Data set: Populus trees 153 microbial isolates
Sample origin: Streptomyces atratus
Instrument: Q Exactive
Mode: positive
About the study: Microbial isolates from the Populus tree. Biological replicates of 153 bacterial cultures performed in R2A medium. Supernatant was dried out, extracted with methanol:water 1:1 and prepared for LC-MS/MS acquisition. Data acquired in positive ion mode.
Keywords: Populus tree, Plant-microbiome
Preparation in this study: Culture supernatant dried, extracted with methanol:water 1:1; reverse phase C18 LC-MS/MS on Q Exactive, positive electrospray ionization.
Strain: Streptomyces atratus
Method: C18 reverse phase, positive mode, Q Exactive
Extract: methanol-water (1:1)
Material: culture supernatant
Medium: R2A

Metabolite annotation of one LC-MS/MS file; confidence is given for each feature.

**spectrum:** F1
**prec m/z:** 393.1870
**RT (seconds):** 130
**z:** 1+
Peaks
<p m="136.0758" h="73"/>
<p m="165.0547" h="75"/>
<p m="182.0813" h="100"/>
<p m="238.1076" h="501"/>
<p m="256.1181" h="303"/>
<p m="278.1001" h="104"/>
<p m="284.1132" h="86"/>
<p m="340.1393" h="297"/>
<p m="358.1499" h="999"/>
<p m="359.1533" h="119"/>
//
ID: Ion formula C16H29N2O9+; adduct and structure open. Another ion of the same compound would help confirm this. Estimated probability 0.95.

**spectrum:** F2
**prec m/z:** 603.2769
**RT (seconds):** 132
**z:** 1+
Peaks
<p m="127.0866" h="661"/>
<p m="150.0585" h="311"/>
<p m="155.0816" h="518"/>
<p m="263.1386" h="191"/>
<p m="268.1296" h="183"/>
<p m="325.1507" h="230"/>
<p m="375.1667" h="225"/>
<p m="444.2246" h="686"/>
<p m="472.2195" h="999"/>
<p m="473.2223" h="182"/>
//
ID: Main product ions: 472.2195 C23H30N5O6+, 155.0816 C7H11N2O2+, 127.0866 C6H11N2O+. C28H39N6O9+; most likely C28H38N6O9 as [M+H]+. No structure assigned. Estimated probability 0.95.
Structure candidates for C28H38N6O9 [M+H]+, most likely first: NCC(=O)N1CCCC1C(=O)N1CC(O)CC1C(=O)NCC(=O)NC(Cc1ccccc1)C(=O)N1CC(O)CC1C(=O)O (in silico) 0.17; NCC(=O)N1CCCC1C(=O)NC(Cc1ccc(O)cc1)C(=O)NCC(=O)N1CCCC1C(=O)N1CC(O)CC1C(=O)O 0.03; other 0.80

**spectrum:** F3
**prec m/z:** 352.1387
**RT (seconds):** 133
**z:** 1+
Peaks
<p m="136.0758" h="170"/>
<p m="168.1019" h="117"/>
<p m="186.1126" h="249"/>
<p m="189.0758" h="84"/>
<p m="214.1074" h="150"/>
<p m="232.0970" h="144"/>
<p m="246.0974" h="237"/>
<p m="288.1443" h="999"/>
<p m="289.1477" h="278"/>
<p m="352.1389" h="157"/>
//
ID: Peaks explained: 246.0974 C10H16NO6+, 214.1074 C10H16NO4+, 186.1126 C9H16NO3+, 136.0758 C8H10NO+. Level 4: C17H22NO7+.

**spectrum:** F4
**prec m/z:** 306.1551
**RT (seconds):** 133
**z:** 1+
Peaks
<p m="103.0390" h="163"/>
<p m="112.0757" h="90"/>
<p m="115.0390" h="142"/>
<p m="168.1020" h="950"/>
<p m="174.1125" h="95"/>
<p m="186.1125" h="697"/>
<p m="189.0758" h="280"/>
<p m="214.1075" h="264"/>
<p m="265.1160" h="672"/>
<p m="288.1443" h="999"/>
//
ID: Main product ions: 288.1443 C13H22NO6+, 189.0758 C8H13O5+, 186.1125 C9H16NO3+, 168.1020 C9H14NO2+. C13H24NO7+; most likely C13H23NO7 as [M+H]+. No structure assigned. Estimated probability 0.99.

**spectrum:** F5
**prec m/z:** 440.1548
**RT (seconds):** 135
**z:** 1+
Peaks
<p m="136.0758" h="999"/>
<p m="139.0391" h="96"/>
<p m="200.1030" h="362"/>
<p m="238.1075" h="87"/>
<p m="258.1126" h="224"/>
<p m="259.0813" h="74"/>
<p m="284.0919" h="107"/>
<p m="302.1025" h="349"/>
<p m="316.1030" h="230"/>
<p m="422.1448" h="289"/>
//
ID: Fragments: 422.1448 C20H24NO9+, 316.1030 C13H18NO8+, 302.1025 C16H16NO5+, 136.0758 C8H10NO+. C20H26NO10+; most likely C20H25NO10 as [M+H]+. No structure assigned. Estimated probability 0.95.

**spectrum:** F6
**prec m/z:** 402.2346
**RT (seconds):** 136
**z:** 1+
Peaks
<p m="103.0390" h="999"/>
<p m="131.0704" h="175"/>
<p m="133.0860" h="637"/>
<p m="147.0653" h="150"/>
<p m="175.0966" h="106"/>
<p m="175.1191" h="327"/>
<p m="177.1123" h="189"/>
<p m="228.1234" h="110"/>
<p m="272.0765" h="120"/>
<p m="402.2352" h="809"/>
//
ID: Fragments: 133.0860 C6H13O3+, 103.0390 C4H7O3+. C17H32N5O6+; most likely C17H31N5O6 as [M+H]+. No structure assigned. Class: Carboxylic acids and derivatives. Estimated probability 0.96.

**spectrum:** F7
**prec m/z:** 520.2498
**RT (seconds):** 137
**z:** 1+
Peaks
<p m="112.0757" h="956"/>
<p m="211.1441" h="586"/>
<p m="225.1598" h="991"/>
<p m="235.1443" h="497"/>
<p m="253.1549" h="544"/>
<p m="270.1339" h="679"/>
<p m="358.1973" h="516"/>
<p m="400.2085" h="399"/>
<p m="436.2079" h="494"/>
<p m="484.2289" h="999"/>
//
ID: Main product ions: 484.2289 C22H34N3O9+, 225.1598 C12H21N2O2+. C22H38N3O11+; most likely C22H37N3O11 as [M+H]+. No structure assigned. Estimated probability 0.95.

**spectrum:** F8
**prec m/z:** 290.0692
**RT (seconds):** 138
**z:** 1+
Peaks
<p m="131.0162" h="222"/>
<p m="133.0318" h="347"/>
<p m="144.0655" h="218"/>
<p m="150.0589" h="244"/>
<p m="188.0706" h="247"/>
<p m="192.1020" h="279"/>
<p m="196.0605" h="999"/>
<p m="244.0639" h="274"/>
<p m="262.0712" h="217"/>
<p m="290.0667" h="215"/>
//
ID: Peaks explained: 196.0605 C9H10NO4+, 133.0318 C5H9O2S+. C11H16NO6S+; most likely C11H15NO6S as [M+H]+. No structure assigned. Class: Carboxylic acids and derivatives. Estimated probability 0.84.

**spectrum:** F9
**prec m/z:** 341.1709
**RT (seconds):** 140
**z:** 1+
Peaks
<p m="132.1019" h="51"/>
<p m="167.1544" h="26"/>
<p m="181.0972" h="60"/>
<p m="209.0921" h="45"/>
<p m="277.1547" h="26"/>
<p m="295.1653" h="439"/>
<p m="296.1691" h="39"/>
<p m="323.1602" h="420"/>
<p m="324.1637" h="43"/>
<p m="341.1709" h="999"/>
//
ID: Fragment formulas: 323.1602 C16H23N2O5+, 295.1653 C15H23N2O4+. C16H25N2O6+; most likely C16H24N2O6 as [M+H]+. No structure assigned. Estimated probability 0.78.

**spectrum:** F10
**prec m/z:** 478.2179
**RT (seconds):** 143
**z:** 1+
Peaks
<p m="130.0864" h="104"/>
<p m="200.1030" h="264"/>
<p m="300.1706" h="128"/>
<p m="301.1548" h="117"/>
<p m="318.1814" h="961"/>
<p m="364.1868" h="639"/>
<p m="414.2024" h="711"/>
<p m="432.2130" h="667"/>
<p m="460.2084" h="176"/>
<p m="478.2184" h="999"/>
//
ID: Main product ions: 432.2130 C22H30N3O6+, 414.2024 C22H28N3O5+, 364.1868 C18H26N3O5+, 318.1814 C17H24N3O3+. C23H32N3O8+; most likely C23H31N3O8 as [M+H]+. No structure assigned. Class: Carboxylic acids and derivatives. Estimated probability 0.94.

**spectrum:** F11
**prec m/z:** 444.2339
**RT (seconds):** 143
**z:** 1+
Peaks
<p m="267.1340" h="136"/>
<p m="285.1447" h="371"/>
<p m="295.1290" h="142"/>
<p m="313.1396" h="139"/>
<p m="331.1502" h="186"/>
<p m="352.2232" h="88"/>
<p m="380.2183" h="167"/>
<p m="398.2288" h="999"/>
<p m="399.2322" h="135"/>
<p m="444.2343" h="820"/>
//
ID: Assigned ions: 398.2288 C19H32N3O6+, 380.2183 C19H30N3O5+, 331.1502 C14H23N2O7+, 313.1396 C14H21N2O6+, 295.1290 C14H19N2O5+, 285.1447 C13H21N2O5+. C20H34N3O8+; most likely C20H33N3O8 as [M+H]+. No structure assigned. Class: Carboxylic acids and derivatives. Estimated probability 0.94.

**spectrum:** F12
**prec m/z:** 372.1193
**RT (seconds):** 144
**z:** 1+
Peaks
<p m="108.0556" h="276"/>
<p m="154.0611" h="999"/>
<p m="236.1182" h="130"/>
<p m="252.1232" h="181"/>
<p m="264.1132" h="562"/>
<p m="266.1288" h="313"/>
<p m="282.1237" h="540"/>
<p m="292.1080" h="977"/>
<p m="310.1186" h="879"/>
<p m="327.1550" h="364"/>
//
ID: Fragments: 310.1186 C17H16N3O3+, 292.1080 C17H14N3O2+, 282.1237 C16H16N3O2+, 266.1288 C16H16N3O+, 264.1132 C16H14N3O+, 154.0611 C6H8N3O2+. C18H18N3O6+; most likely C18H17N3O6 as [M+H]+. No structure assigned. Estimated probability 0.75.

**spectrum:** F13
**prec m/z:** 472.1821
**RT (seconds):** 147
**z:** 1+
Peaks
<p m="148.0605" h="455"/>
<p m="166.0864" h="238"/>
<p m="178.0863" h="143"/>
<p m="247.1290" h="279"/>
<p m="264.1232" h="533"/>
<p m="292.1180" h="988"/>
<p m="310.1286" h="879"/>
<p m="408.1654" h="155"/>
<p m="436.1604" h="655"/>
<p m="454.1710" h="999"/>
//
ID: Peaks explained: 454.1710 C21H28NO10+, 292.1180 C15H18NO5+. Ion formula C21H30NO11+; adduct and structure open. Estimated probability 0.94.

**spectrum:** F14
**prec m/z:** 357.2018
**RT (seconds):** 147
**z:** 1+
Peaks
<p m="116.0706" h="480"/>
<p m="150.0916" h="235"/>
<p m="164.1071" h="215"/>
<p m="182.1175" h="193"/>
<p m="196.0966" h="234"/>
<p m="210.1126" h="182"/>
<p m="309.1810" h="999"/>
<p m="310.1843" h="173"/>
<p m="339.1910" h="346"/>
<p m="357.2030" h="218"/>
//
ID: Best ion formula, uncertain: C17H29N2O6+. Another ion of the same compound would help confirm this. Estimated probability 0.69.

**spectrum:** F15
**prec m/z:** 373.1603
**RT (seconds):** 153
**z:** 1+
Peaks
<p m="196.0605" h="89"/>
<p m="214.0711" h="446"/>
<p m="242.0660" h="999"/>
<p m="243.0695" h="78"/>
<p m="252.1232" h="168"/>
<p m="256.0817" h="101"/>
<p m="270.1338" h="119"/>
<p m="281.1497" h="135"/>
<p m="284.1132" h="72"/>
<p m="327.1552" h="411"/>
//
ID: Assigned ions: 327.1552 C15H23N2O6+, 281.1497 C14H21N2O4+, 270.1338 C13H20NO5+, 252.1232 C13H18NO4+, 242.0660 C10H12NO6+, 214.0711 C9H12NO5+. C16H25N2O8+; most likely C16H24N2O8 as [M+H]+. No structure assigned. Class: Carboxylic acids and derivatives. Estimated probability 0.94.

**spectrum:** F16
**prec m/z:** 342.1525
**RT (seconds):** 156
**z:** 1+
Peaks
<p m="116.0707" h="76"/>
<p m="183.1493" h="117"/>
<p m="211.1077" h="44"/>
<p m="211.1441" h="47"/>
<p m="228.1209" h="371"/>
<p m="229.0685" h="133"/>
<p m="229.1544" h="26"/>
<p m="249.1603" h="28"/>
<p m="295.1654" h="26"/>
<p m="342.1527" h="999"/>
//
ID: C14H25NNaO7+; most likely C14H25NO7 as [M+Na]+. No structure assigned. Class: Carboxylic acids and derivatives. Another ion of the same compound would help confirm this. Estimated probability 0.93.

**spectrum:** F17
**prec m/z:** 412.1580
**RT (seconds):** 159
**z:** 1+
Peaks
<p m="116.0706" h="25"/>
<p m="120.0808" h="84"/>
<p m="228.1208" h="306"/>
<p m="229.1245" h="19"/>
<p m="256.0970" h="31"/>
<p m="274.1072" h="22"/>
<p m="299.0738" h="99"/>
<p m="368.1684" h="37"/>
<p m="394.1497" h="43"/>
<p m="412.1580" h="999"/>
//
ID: C17H27NNaO9+; most likely C17H27NO9 as [M+Na]+. No structure assigned. Class: Carboxylic acids and derivatives. Another ion of the same compound would help confirm this. Estimated probability 0.91.

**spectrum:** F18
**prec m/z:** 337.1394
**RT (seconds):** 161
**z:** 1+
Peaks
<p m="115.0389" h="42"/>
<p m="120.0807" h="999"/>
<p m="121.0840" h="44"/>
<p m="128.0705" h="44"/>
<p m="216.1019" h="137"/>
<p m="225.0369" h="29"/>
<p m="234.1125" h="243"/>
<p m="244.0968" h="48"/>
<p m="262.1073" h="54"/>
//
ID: Peaks explained: 262.1073 C14H16NO4+, 234.1125 C13H16NO3+, 216.1019 C13H14NO2+, 120.0807 C8H10N+. C16H21N2O6+; most likely C16H20N2O6 as [M+H]+. No structure assigned. Class: Carboxylic acids and derivatives. Estimated probability 0.99.
Structure candidates for C16H20N2O6 [M+H]+, most likely first: O=C(O)CCCC(=O)NC(Cc1ccccc1)C(=O)NCC(=O)O (in silico) 0.12; other 0.88

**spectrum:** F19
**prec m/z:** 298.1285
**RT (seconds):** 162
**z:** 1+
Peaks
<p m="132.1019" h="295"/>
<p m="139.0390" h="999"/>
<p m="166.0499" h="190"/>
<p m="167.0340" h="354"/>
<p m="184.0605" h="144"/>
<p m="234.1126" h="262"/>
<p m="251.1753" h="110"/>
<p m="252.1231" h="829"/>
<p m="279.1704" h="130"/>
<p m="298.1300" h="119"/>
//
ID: Fragment formulas: 252.1231 C13H18NO4+, 234.1126 C13H16NO3+, 167.0340 C8H7O4+, 166.0499 C8H8NO3+, 139.0390 C7H7O3+, 132.1019 C6H14NO2+. Ion formula C14H20NO6+; adduct and structure open. Class: Carboxylic acids and derivatives. Estimated probability 1.00.

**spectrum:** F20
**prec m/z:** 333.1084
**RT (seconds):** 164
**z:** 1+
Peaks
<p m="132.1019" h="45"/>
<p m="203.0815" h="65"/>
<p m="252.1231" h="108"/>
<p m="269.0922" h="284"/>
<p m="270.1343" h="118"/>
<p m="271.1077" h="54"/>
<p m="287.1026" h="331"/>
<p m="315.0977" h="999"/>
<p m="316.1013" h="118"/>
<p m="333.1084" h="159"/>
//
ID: Fragment formulas: 315.0977 C16H15N2O5+, 287.1026 C15H15N2O4+, 269.0922 C15H13N2O3+, 203.0815 C11H11N2O2+. C16H17N2O6+; most likely C16H16N2O6 as [M+H]+. No structure assigned. Estimated probability 0.87.
Structure candidates for C16H16N2O6 [M+H]+, most likely first: O=C(O)CCC(=O)C(=O)NC(Cc1c[nH]c2ccccc12)C(=O)O (in silico) 0.07; O=C(O)CCC1(C(=O)O)NC(C(=O)O)Cc2c1[nH]c1ccccc21 0.04; other 0.89

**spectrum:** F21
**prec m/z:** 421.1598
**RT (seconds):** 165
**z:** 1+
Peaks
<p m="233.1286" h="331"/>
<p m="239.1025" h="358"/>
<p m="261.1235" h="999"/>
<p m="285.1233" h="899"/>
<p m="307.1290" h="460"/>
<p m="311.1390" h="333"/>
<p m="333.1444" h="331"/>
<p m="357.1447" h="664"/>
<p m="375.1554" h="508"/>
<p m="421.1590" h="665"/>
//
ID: C20H25N2O8+; most likely C20H24N2O8 as [M+H]+. No structure assigned. Class: Carboxylic acids and derivatives. Estimated probability 0.95.

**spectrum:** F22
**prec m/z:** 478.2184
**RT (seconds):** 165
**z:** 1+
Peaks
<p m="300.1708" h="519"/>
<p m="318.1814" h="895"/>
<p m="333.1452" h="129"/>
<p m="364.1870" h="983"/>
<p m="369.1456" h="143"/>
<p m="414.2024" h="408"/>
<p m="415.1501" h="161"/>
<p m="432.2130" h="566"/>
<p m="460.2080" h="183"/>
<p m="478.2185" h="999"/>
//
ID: Fragments: 460.2080 C23H30N3O7+, 432.2130 C22H30N3O6+, 414.2024 C22H28N3O5+, 364.1870 C18H26N3O5+, 318.1814 C17H24N3O3+, 300.1708 C17H22N3O2+. C23H32N3O8+; most likely C23H31N3O8 as [M+H]+. No structure assigned. Class: Carboxylic acids and derivatives. Estimated probability 0.91.

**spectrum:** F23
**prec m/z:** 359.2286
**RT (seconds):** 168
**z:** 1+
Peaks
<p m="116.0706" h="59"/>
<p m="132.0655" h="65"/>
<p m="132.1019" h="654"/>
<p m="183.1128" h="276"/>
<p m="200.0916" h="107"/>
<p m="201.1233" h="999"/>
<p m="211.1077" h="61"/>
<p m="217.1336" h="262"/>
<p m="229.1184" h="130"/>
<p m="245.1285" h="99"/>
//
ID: Fragment formulas: 229.1184 C10H17N2O4+, 217.1336 C13H17N2O+, 201.1233 C9H17N2O3+, 200.0916 C9H14NO4+, 183.1128 C9H15N2O2+, 132.1019 C6H14NO2+. Ion formula C16H31N4O5+; adduct and structure open. Estimated probability 0.97.

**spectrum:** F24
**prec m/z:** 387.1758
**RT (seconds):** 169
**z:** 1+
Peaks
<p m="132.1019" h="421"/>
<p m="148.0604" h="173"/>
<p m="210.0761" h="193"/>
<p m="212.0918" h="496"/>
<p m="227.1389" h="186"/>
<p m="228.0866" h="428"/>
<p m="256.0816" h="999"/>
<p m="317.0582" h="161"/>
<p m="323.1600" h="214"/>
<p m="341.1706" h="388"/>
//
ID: Fragment formulas: 341.1706 C16H25N2O6+, 323.1600 C16H23N2O5+, 256.0816 C11H14NO6+, 228.0866 C10H14NO5+, 212.0918 C10H14NO4+, 132.1019 C6H14NO2+. C17H27N2O8+; most likely C17H26N2O8 as [M+H]+. No structure assigned. Class: Carboxylic acids and derivatives. Estimated probability 0.97.

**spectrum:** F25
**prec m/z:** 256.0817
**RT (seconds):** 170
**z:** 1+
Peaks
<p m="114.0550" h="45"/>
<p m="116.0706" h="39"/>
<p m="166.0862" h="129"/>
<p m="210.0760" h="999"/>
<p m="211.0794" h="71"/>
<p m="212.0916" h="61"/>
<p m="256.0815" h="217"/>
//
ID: Peaks explained: 212.0916 C10H14NO4+, 210.0760 C10H12NO4+, 166.0862 C9H12NO2+, 114.0550 C5H8NO2+. Ion formula C11H14NO6+; adduct and structure open. Class: Carboxylic acids and derivatives. Estimated probability 1.00.

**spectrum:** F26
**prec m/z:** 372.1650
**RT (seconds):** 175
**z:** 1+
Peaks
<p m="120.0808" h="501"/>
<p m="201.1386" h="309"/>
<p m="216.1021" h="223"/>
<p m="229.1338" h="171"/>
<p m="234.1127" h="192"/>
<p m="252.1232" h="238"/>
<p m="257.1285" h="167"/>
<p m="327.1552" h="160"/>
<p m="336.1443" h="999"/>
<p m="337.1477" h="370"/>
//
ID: Assigned ions: 336.1443 C17H22NO6+, 252.1232 C13H18NO4+, 120.0808 C8H10N+. C17H26NO8+; most likely C17H25NO8 as [M+H]+. No structure assigned. Estimated probability 0.93.

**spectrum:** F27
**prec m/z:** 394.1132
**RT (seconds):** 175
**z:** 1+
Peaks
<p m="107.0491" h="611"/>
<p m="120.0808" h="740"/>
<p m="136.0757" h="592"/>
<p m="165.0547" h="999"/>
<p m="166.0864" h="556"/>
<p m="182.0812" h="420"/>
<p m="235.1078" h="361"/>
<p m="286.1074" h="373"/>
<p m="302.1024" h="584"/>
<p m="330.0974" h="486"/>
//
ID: Fragments: 302.1024 C16H16NO5+, 166.0864 C9H12NO2+, 165.0547 C9H9O3+, 136.0757 C8H10NO+, 120.0808 C8H10N+, 107.0491 C7H7O+. C18H20NO9+; most likely C18H19NO9 as [M+H]+. No structure assigned. Class: Carboxylic acids and derivatives. Estimated probability 0.96.

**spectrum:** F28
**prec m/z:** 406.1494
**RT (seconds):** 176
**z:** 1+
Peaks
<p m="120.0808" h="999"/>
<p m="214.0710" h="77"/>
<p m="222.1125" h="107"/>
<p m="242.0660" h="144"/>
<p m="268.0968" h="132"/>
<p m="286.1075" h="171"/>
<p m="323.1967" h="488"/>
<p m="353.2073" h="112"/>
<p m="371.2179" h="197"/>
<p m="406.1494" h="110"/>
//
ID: Fragments: 286.1075 C16H16NO4+, 242.0660 C10H12NO6+, 120.0808 C8H10N+. Ion formula C20H24NO8+; adduct and structure open. Class: Carboxylic acids and derivatives. Estimated probability 0.91.

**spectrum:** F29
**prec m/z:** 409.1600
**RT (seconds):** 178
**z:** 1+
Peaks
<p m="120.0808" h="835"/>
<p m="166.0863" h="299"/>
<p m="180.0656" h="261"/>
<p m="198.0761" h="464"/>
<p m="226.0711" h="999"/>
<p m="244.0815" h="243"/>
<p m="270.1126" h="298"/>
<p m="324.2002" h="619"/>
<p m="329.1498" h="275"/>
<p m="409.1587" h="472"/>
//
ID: Main product ions: 226.0711 C10H12NO5+, 198.0761 C9H12NO4+, 120.0808 C8H10N+. C19H25N2O8+; most likely C19H24N2O8 as [M+H]+. No structure assigned. Class: Carboxylic acids and derivatives. Estimated probability 0.95.

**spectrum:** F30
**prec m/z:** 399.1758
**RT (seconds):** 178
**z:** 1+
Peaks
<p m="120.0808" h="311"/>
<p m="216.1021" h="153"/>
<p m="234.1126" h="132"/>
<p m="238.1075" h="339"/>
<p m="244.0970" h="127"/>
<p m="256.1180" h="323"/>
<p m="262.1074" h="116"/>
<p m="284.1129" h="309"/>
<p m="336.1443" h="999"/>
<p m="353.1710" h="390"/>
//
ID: Assigned ions: 353.1710 C17H25N2O6+, 336.1443 C17H22NO6+, 284.1129 C13H18NO6+, 256.1180 C12H18NO5+, 238.1075 C12H16NO4+, 120.0808 C8H10N+. C18H27N2O8+; most likely C18H26N2O8 as [M+H]+. No structure assigned. Class: Carboxylic acids and derivatives. Estimated probability 0.93.

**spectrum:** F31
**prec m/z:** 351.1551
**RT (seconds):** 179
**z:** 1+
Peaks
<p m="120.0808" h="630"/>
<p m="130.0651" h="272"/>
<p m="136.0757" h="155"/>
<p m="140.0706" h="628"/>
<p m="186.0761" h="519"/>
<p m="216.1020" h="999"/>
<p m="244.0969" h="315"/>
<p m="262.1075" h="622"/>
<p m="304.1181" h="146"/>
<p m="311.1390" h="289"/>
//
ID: Assigned ions: 262.1075 C14H16NO4+, 216.1020 C13H14NO2+, 140.0706 C7H10NO2+, 120.0808 C8H10N+. C17H23N2O6+; most likely C17H22N2O6 as [M+H]+. No structure assigned. Class: Carboxylic acids and derivatives. Estimated probability 0.96.

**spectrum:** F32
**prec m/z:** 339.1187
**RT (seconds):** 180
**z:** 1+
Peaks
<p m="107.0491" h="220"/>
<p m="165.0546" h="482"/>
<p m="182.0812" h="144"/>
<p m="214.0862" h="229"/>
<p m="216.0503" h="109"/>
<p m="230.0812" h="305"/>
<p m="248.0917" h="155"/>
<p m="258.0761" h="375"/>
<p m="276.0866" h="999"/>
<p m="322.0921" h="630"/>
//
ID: Fragment formulas: 322.0921 C15H16NO7+, 276.0866 C14H14NO5+. Ion formula C15H19N2O7+; adduct and structure open. Class: Carboxylic acids and derivatives. Estimated probability 1.00.

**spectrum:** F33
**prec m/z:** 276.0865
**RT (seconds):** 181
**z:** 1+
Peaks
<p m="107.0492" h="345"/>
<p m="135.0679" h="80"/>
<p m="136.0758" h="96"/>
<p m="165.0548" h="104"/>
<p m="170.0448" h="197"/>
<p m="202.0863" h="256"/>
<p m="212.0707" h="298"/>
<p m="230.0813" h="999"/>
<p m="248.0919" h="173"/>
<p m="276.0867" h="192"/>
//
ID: Fragments: 230.0813 C13H12NO3+, 107.0492 C7H7O+. Ion formula C14H14NO5+; adduct and structure open. Class: Carboxylic acids and derivatives. Estimated probability 1.00.

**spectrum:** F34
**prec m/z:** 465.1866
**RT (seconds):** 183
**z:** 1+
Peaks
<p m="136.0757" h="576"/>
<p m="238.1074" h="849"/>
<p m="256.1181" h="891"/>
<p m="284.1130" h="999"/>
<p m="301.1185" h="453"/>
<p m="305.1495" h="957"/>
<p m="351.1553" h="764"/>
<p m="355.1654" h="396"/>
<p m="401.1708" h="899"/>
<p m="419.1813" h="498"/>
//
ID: Peaks explained: 401.1708 C21H25N2O6+, 351.1553 C17H23N2O6+, 305.1495 C16H21N2O4+, 284.1130 C13H18NO6+, 256.1181 C12H18NO5+, 238.1074 C12H16NO4+. C22H29N2O9+; most likely C22H28N2O9 as [M+H]+. No structure assigned. Estimated probability 0.88.

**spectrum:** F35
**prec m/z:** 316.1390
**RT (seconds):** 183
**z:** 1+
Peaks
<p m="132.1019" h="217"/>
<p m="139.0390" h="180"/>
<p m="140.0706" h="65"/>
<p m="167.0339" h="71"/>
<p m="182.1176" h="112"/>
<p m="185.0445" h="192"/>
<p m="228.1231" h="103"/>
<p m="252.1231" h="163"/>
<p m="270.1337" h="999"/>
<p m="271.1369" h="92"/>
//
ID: Peaks explained: 270.1337 C13H20NO5+, 252.1231 C13H18NO4+, 185.0445 C8H9O5+, 182.1176 C10H16NO2+, 139.0390 C7H7O3+, 132.1019 C6H14NO2+. C14H22NO7+; most likely C14H21NO7 as [M+H]+. No structure assigned. Class: Carboxylic acids and derivatives. Estimated probability 0.88.

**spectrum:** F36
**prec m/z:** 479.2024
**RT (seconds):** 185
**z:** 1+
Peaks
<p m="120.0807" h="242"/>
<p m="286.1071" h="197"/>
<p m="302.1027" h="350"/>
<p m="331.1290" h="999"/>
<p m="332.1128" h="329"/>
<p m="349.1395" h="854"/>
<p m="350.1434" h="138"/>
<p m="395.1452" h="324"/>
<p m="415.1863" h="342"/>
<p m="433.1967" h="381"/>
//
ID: C23H31N2O9+; most likely C23H30N2O9 as [M+H]+. No structure assigned. Class: Carboxylic acids and derivatives. Estimated probability 0.95.

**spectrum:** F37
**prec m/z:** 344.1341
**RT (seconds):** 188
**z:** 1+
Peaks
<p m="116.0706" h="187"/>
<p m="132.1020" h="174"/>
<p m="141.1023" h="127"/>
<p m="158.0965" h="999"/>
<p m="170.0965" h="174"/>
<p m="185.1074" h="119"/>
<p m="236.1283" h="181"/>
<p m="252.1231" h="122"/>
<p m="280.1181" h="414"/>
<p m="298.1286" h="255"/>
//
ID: Fragment formulas: 298.1286 C14H20NO6+, 280.1181 C14H18NO5+, 158.0965 C11H12N+, 116.0706 C5H10NO2+. C15H22NO8+; most likely C15H21NO8 as [M+H]+. No structure assigned. Class: Carboxylic acids and derivatives. Estimated probability 0.95.

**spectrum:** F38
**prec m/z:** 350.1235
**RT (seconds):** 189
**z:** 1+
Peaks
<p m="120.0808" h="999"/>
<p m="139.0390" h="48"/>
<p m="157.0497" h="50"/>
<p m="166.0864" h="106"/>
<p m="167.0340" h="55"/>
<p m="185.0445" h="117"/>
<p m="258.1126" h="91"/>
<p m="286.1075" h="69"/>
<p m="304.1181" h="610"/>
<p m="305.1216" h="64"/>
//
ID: Fragment formulas: 304.1181 C16H18NO5+, 286.1075 C16H16NO4+, 258.1126 C15H16NO3+, 185.0445 C8H9O5+, 166.0864 C9H12NO2+, 120.0808 C8H10N+. C17H20NO7+; most likely C17H19NO7 as [M+H]+. No structure assigned. Class: Carboxylic acids and derivatives. Estimated probability 0.97.
